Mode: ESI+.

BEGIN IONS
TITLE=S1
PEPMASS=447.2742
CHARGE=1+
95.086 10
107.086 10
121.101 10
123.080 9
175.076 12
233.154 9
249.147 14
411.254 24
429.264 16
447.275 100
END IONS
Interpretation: Composition C26H39O6+; not identified further. It comes off at 10.6 min.
Peaks:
- 447.275 C26H39O6+ (precursor)
- 429.264 C26H37O5+ loss of H2O
- 411.254 C26H35O4+ loss of 2 H2O
- 233.154 C15H21O2+
- 175.076 C11H11O2+
- 123.080 C8H11O+
- 121.101 C9H13+
- 107.086 C8H11+
- 95.086 C7H11+

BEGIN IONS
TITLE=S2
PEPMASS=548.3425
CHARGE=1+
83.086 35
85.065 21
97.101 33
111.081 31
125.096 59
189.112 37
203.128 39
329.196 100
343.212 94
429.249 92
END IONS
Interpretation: Ion C27H50NO10+, likely [M+NH4]+ of C27H46O10; structure open. It comes off at 10.6 min.
Peaks:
- 429.249 C22H37O8+ loss of C5H13NO2
- 343.212 C18H31O6+
- 329.196 C17H29O6+
- 203.128 C10H19O4+
- 189.112 C9H17O4+
- 125.096 C8H13O+
- 111.081 C7H11O+
- 97.101 C7H13+
- 85.065 C5H9O+
- 83.086 C6H11+

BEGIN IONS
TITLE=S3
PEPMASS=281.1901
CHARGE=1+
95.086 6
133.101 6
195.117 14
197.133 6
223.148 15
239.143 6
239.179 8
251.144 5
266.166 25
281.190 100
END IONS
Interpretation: Composition C20H25O+; not identified further. It comes off at 10.7 min.
Peaks:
- 281.190 C20H25O+ (precursor)
- 266.166 C19H22O+•
- 251.144 C18H19O+ loss of C2H6
- 239.179 C18H23+ loss of C2H2O
- 239.143 C17H19O+ loss of C3H6
- 223.148 C17H19+ loss of C3H6O
- 197.133 C15H17+ loss of C5H8O
- 195.117 C15H15+ loss of C5H10O
- 133.101 C10H13+ loss of C10H12O
- 95.086 C7H11+ loss of C13H14O

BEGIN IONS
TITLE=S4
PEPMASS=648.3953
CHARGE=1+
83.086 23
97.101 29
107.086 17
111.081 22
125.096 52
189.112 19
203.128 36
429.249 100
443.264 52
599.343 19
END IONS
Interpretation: Ion C32H58NO12+, likely [M+NH4]+ of C32H54O12; structure open. It comes off at 10.7 min.
Peaks:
- 599.343 C31H51O11+ loss of CH7NO
- 443.264 C23H39O8+
- 429.249 C22H37O8+
- 203.128 C10H19O4+
- 189.112 C9H17O4+
- 125.096 C8H13O+
- 111.081 C7H11O+
- 107.086 C8H11+
- 97.101 C7H13+
- 83.086 C6H11+

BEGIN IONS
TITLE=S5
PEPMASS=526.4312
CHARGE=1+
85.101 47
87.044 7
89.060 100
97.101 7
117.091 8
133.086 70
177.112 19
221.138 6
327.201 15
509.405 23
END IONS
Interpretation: Ion C27H60NO8+, likely [M+NH4]+ of C27H56O8; structure open. It comes off at 10.7 min.
Peaks:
- 509.405 C27H57O8+ loss of NH3
- 327.201 C14H31O8+ loss of C13H29N
- 117.091 C6H13O2+
- 97.101 C7H13+
- 87.044 C4H7O2+
- 85.101 C6H13+
Chance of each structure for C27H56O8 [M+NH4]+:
- CCCCCCCCCCCCCOCCOCCOCCOCCOCCOCCOCCO, p=19%
- CCCCCCCCCCCC(C)OCCOCCOCCOCCOCCOCCOCCO (in silico), p=10%
- other, p=71%

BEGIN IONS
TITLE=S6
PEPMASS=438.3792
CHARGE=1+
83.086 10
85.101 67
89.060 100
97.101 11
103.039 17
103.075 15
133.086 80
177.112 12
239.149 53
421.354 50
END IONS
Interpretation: Ion C23H52NO6+, likely [M+NH4]+ of C23H48O6; structure open. It comes off at 10.7 min.
Peaks:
- 421.354 C23H49O6+ loss of NH3
- 239.149 C10H23O6+ loss of C13H29N
- 103.075 C5H11O2+
- 103.039 C4H7O3+
- 97.101 C7H13+
- 85.101 C6H13+
- 83.086 C6H11+
Chance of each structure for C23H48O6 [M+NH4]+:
- 2-[2-[2-[2-(2-tridecoxyethoxy)ethoxy]ethoxy]ethoxy]ethanol, CCCCCCCCCCCCCOCCOCCOCCOCCOCCO, p=30%
- other, p=70%

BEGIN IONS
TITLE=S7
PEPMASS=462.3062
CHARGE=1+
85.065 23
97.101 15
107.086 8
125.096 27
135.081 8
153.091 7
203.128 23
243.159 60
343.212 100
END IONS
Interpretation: Ion C23H44NO8+, likely [M+NH4]+ of C23H40O8; structure open. It comes off at 10.7 min.
Peaks:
- 343.212 C18H31O6+ loss of C5H13NO2
- 243.159 C13H23O4+
- 203.128 C10H19O4+
- 153.091 C9H13O2+
- 135.081 C9H11O+
- 125.096 C8H13O+
- 107.086 C8H11+
- 97.101 C7H13+
- 85.065 C5H9O+

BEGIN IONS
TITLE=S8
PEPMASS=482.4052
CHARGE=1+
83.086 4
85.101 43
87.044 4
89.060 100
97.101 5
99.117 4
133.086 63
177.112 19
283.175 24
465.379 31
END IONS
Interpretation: Ion C25H56NO7+, likely [M+NH4]+ of C25H52O7; structure open. Likely class: Organooxygen compounds. It comes off at 10.7 min.
Peaks:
- 465.379 C25H53O7+ loss of NH3
- 283.175 C12H27O7+ loss of C13H29N
- 99.117 C7H15+
- 97.101 C7H13+
- 87.044 C4H7O2+
- 85.101 C6H13+
- 83.086 C6H11+
Chance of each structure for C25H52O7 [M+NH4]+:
- CCCCCCCCCCCCCOCCOCCOCCOCCOCCOCCO, p=30%
- CC(C)CCCCCCCCCCOCCOCCOCCOCCOCCOCCO, p=9%
- other, p=61%

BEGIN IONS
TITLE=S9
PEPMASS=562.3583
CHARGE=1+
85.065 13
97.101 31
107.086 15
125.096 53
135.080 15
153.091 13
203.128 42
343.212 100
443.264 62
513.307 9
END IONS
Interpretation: Ion C28H52NO10+, likely [M+NH4]+ of C28H48O10; structure open. It comes off at 10.7 min.
Peaks:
- 513.307 C27H45O9+ loss of CH7NO
- 443.264 C23H39O8+ loss of C5H13NO2
- 343.212 C18H31O6+
- 203.128 C10H19O4+
- 153.091 C9H13O2+
- 135.080 C9H11O+
- 125.096 C8H13O+
- 107.086 C8H11+
- 97.101 C7H13+
- 85.065 C5H9O+

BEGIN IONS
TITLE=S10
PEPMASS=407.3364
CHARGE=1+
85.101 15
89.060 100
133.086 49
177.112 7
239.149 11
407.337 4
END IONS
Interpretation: Laureth-5, C22H46O6, [M+H]+, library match (level 2). SMILES OCCOCCOCCOCCOCCOCCCCCCCCCCCC The spectrum does not place double bonds or branches. It comes off at 10.8 min.
Peaks:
- 407.337 C22H47O6+ (precursor)
- 239.149 C10H23O6+ loss of C12H24
- 85.101 C6H13+

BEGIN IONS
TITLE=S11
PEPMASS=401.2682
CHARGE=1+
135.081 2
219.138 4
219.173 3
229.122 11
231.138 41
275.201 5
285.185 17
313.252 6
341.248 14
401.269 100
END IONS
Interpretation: Composition C25H37O4+; not identified further. It comes off at 10.8 min.
Peaks:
- 401.269 C25H37O4+ (precursor)
- 341.248 C23H33O2+ loss of C2H4O2
- 313.252 C22H33O+ loss of C3H4O3
- 285.185 C19H25O2+ loss of C6H12O2
- 275.201 C18H27O2+ loss of C7H10O2
- 231.138 C15H19O2+ loss of C10H18O2
- 229.122 C15H17O2+ loss of C10H20O2
- 219.138 C14H19O2+ loss of C11H18O2
- 135.081 C9H11O+

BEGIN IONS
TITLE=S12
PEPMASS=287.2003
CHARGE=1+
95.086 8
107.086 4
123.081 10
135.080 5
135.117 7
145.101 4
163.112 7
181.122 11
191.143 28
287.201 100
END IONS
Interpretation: Composition C19H27O2+; not identified further. It comes off at 10.8 min.
Peaks:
- 287.201 C19H27O2+ (precursor)
- 191.143 C13H19O+ loss of C6H8O
- 181.122 C11H17O2+ loss of C8H10
- 163.112 C11H15O+ loss of C8H12O
- 145.101 C11H13+ loss of C8H14O2
- 135.117 C10H15+ loss of C9H12O2
- 135.080 C9H11O+ loss of C10H16O
- 123.081 C8H11O+ loss of C11H16O
- 107.086 C8H11+ loss of C11H16O2
- 95.086 C7H11+ loss of C12H16O2

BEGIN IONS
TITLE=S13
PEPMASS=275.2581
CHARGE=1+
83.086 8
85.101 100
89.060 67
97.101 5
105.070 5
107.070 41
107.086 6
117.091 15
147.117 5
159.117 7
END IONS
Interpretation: Ion C16H35O3+, likely [M+H]+ of C16H34O3; structure open. It comes off at 10.8 min.
Peaks:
- 117.091 C6H13O2+ loss of C10H22O
- 107.086 C8H11+ loss of C8H24O3
- 107.070 C4H11O3+ loss of C12H24
- 97.101 C7H13+ loss of C9H22O3
- 85.101 C6H13+ loss of C10H22O3
- 83.086 C6H11+ loss of C10H24O3

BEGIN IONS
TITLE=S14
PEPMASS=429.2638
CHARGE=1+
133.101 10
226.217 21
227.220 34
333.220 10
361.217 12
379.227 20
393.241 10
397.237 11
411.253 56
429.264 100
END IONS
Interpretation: Composition C26H37O5+; not identified further. It comes off at 10.8 min.
Peaks:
- 429.264 C26H37O5+ (precursor)
- 411.253 C26H35O4+ loss of H2O
- 397.237 C25H33O4+ loss of CH4O
- 379.227 C25H31O3+ loss of CH6O2
- 361.217 C25H29O2+ loss of CH8O3
- 133.101 C10H13+

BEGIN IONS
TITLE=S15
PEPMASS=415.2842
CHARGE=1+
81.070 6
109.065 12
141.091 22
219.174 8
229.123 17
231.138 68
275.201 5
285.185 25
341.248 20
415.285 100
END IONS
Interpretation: Composition C26H39O4+; not identified further. It comes off at 11.0 min.
Peaks:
- 415.285 C26H39O4+ (precursor)
- 341.248 C23H33O2+ loss of C3H6O2
- 285.185 C19H25O2+ loss of C7H14O2
- 275.201 C18H27O2+ loss of C8H12O2
- 231.138 C15H19O2+ loss of C11H20O2
- 229.123 C15H17O2+ loss of C11H22O2
- 219.174 C15H23O+ loss of C11H16O3
- 141.091 C8H13O2+
- 109.065 C7H9O+
- 81.070 C6H9+

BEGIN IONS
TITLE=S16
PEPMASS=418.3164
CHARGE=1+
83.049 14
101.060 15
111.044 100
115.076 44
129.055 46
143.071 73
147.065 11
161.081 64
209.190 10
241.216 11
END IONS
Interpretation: Ion C22H44NO6+, likely [M+NH4]+ of C22H40O6; structure open. Likely class: Fatty Acyls. It comes off at 11.0 min.
Peaks:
- 241.216 C15H29O2+ loss of C7H15NO4
- 209.190 C14H25O+
- 161.081 C7H13O4+
- 147.065 C6H11O4+
- 143.071 C7H11O3+
- 129.055 C6H9O3+
- 115.076 C6H11O2+
- 111.044 C6H7O2+
- 101.060 C5H9O2+
- 83.049 C5H7O+

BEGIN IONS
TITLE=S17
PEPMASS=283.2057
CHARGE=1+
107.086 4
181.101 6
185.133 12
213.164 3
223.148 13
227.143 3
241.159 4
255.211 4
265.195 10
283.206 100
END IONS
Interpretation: Composition C20H27O+; not identified further. It comes off at 11.0 min.
Peaks:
- 283.206 C20H27O+ (precursor)
- 265.195 C20H25+ loss of H2O
- 255.211 C19H27+ loss of CO
- 241.159 C17H21O+ loss of C3H6
- 227.143 C16H19O+ loss of C4H8
- 223.148 C17H19+ loss of C3H8O
- 213.164 C16H21+ loss of C4H6O
- 185.133 C14H17+ loss of C6H10O
- 181.101 C14H13+ loss of C6H14O
- 107.086 C8H11+ loss of C12H16O

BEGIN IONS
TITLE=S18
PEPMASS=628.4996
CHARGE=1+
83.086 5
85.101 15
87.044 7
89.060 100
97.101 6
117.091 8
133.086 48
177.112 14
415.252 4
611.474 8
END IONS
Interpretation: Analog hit: Polidocanol | CCCCCCCCCCCCOCCOCCOCCOCCOCCOCCOCCOCCOCCO | [M+NH4]+ | delta +28.0313 | +C2H4. Formula C32H66O10, [M+NH4]+. Probably C2H4 more (chain two carbons longer, or two methyls); the site is not known. The scaffold is a hypothesis. It comes off at 11.2 min.
Peaks:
- 611.474 C32H67O10+ loss of NH3
- 177.112 C8H17O4+
- 133.086 C6H13O3+
- 117.091 C6H13O2+
- 97.101 C7H13+
- 89.060 C4H9O2+
- 87.044 C4H7O2+
- 85.101 C6H13+
- 83.086 C6H11+

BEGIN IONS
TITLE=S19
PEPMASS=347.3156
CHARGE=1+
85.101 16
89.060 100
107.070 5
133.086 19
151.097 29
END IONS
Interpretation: Composition C20H43O4+; not identified further. It comes off at 11.2 min.
Peaks:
- 151.097 C6H15O4+ loss of C14H28
- 107.070 C4H11O3+
- 85.101 C6H13+

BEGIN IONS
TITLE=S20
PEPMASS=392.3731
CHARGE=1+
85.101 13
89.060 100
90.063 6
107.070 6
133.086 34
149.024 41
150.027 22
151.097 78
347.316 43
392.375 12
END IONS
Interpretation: Ion C22H50NO4+, likely [M+NH4]+ of C22H46O4; structure open. It comes off at 11.2 min.
Peaks:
- 392.375 C22H50NO4+ (precursor)
- 347.316 C20H43O4+ loss of C2H7N
- 151.097 C6H15O4+
- 107.070 C4H11O3+
- 85.101 C6H13+
Chance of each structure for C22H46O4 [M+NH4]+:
- 2-[2-(2-hexadecoxyethoxy)ethoxy]ethanol, CCCCCCCCCCCCCCCCOCCOCCOCCO, p=50%
- other, p=50%

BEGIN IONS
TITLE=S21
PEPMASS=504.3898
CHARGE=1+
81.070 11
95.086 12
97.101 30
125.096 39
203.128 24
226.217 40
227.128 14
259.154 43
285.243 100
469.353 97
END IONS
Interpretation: Composition C27H54NO7+; not identified further. It comes off at 11.3 min.
Peaks:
- 469.353 C27H49O6+ loss of H2O + NH3
- 285.243 C17H33O3+
- 259.154 C13H23O5+
- 227.128 C12H19O4+
- 226.217 C14H28NO+
- 203.128 C10H19O4+
- 125.096 C8H13O+
- 97.101 C7H13+
- 95.086 C7H11+
- 81.070 C6H9+

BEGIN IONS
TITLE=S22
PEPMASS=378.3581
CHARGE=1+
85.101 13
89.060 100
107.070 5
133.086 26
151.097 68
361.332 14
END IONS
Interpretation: Ion C21H48NO4+, likely [M+NH4]+ of C21H44O4; structure open. It comes off at 11.5 min.
Peaks:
- 361.332 C21H45O4+ loss of NH3
- 151.097 C6H15O4+
- 107.070 C4H11O3+
- 85.101 C6H13+
Chance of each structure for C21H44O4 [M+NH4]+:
- 2-[2-(2-pentadecoxyethoxy)ethoxy]ethanol, CCCCCCCCCCCCCCCOCCOCCOCCO, p=62%
- other, p=38%

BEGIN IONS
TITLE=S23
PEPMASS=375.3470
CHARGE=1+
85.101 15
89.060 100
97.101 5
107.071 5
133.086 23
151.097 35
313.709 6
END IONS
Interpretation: Composition C22H47O4+; not identified further. It comes off at 11.7 min.
Peaks:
- 151.097 C6H15O4+
- 107.071 C4H11O3+
- 97.101 C7H13+
- 85.101 C6H13+

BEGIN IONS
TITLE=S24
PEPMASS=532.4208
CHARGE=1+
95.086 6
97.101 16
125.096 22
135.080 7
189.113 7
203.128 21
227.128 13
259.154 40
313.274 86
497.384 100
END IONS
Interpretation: Ion C29H58NO7+, likely [M+NH4]+ of C29H54O7; structure open. Likely class: Glycerolipids. It comes off at 11.8 min.
Peaks:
- 497.384 C29H53O6+ loss of H2O + NH3
- 313.274 C19H37O3+
- 259.154 C13H23O5+
- 227.128 C12H19O4+
- 203.128 C10H19O4+
- 189.113 C9H17O4+
- 135.080 C9H11O+
- 125.096 C8H13O+
- 97.101 C7H13+
- 95.086 C7H11+
Chance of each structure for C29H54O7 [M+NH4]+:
- CCCCCCCCCCCCCCCC(=O)OCC(CO)OC(=O)CCCCCCCC(=O)OC (in silico), p=5%
- CCCCCCCCCCCCCCCC(=O)OC(CO)COC(=O)CCCCCCCC(=O)OC (in silico), p=5%
- other, p=90%

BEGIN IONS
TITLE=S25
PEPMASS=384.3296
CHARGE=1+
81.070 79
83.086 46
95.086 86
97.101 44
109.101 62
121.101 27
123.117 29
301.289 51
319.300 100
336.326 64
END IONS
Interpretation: Ion C23H46NOS+, likely [M+H]+ of C23H45NOS; structure open. It comes off at 11.8 min.
Peaks:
- 336.326 C22H42NO+ loss of CH4S
- 319.300 C22H39O+ loss of CH7NS
- 301.289 C22H37+ loss of CH9NOS
- 123.117 C9H15+
- 121.101 C9H13+
- 109.101 C8H13+
- 97.101 C7H13+
- 95.086 C7H11+
- 83.086 C6H11+
- 81.070 C6H9+

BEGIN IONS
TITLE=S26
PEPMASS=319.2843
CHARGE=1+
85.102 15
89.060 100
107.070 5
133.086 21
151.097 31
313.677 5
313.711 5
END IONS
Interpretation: Formula C18H38O4, ion [M+H]+. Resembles Triethylene Glycol Monododecyl Ether (C(COCCOCCO)OCCCCCCCCCCCC) but not peak for peak; possibly an isomer. Chain, branch and double-bond positions are not determined. It comes off at 11.8 min.
Peaks:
- 151.097 C6H15O4+ loss of C12H24
- 107.070 C4H11O3+
- 85.102 C6H13+

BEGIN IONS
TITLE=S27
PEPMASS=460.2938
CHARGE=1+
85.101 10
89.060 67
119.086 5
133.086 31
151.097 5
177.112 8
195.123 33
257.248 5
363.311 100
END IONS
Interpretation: Ion C20H46NO8S+, likely [M+NH4]+ of C20H42O8S; structure open. It comes off at 11.9 min.
Peaks:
- 363.311 C20H43O5+ loss of H3NO3S
- 257.248 C16H33O2+
- 195.123 C8H19O5+
- 177.112 C8H17O4+
- 151.097 C6H15O4+
- 133.086 C6H13O3+
- 119.086 C9H11+
- 89.060 C4H9O2+
- 85.101 C6H13+
Chance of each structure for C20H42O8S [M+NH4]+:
- CCCCCCCCCCCCOCCOCCOCCOCCOS(=O)(=O)O, p=50%
- other, p=50%

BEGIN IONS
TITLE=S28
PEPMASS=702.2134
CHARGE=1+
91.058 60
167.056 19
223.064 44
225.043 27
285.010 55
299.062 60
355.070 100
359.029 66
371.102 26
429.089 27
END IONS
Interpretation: Unassigned. It comes off at 11.9 min.

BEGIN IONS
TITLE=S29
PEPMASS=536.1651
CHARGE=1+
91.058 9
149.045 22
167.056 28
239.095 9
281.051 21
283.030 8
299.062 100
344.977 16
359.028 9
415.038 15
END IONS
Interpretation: Unknown. It comes off at 11.9 min.

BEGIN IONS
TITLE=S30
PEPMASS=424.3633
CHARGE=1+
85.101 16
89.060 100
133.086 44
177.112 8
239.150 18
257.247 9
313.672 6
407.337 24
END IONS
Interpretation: [M+NH4]+ of C22H46O6: Laureth-5, CCCCCCCCCCCCOCCOCCOCCOCCOCCO, or an isomer much like it. It comes off at 11.9 min.
Peaks:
- 407.337 C22H47O6+ loss of NH3
- 239.150 C10H23O6+ loss of C12H27N
- 85.101 C6H13+
Chance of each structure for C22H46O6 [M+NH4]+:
- Laureth-5, CCCCCCCCCCCCOCCOCCOCCOCCOCCO, p=41%
- other, p=59%

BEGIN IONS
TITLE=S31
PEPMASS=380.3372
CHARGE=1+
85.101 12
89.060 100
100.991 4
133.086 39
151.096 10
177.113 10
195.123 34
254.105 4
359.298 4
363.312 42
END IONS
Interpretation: [M+NH4]+ of C20H42O5: 3,6,9,12-Tetraoxatetracosan-1-ol, CCCCCCCCCCCCOCCOCCOCCOCCO, or an isomer much like it. It comes off at 12.0 min.
Peaks:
- 363.312 C20H43O5+ loss of NH3
- 195.123 C8H19O5+ loss of C12H27N
- 151.096 C6H15O4+
- 85.101 C6H13+
Chance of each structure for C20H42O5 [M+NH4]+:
- 3,6,9,12-Tetraoxatetracosan-1-ol, CCCCCCCCCCCCOCCOCCOCCOCCO, p=41%
- 2-[2-[2-[2-(3-methylundecoxy)ethoxy]ethoxy]ethoxy]ethanol, CCCCCCCCC(C)CCOCCOCCOCCOCCO, p=6%
- other, p=53%

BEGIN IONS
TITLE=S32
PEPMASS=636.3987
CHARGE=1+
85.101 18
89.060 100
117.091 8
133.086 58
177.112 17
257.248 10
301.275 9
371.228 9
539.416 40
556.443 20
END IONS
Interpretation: Ion C28H62NO12S+, likely [M+NH4]+ of C28H58O12S; structure open. It comes off at 12.1 min.
Peaks:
- 539.416 C28H59O9+ loss of H3NO3S
- 371.228 C16H35O9+
- 301.275 C18H37O3+
- 257.248 C16H33O2+
- 177.112 C8H17O4+
- 133.086 C6H13O3+
- 117.091 C6H13O2+
- 89.060 C4H9O2+
- 85.101 C6H13+
Chance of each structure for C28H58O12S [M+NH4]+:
- CCCCCCCCCCCCOCCOCCOCCOCCOCCOCCOCCOCCOS(=O)(=O)O, p=56%
- other, p=44%

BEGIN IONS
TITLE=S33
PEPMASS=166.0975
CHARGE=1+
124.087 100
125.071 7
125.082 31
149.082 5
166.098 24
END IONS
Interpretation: Ion C8H12N3O+, likely [M+H]+ of C8H11N3O; structure open. It comes off at 12.2 min.
Peaks:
- 166.098 C8H12N3O+ (precursor)
- 125.071 C6H9N2O+ loss of C2H3N
- 124.087 C6H10N3+ loss of C2H2O
Chance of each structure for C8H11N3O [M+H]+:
- N-(2,5-dimethylpyrimidin-4-yl)acetamide, CC(=O)Nc1nc(C)ncc1C (in silico), p=8%
- N-(2,6-dimethylpyrimidin-4-yl)acetamide, CC(=O)Nc1cc(C)nc(C)n1 (in silico), p=6%
- N-(4,6-dimethylpyrimidin-2-yl)acetamide, CC(=O)Nc1nc(C)cc(C)n1, p=6%
- other, p=80%

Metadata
Source given for the study: Ocean Environmental Samples
Instrument: Q Exactive
Method: Q Exactive
Setting: ocean, CCE P2107 cruise
Study: 220420 CCEP2107JA EnvMetabOrbi
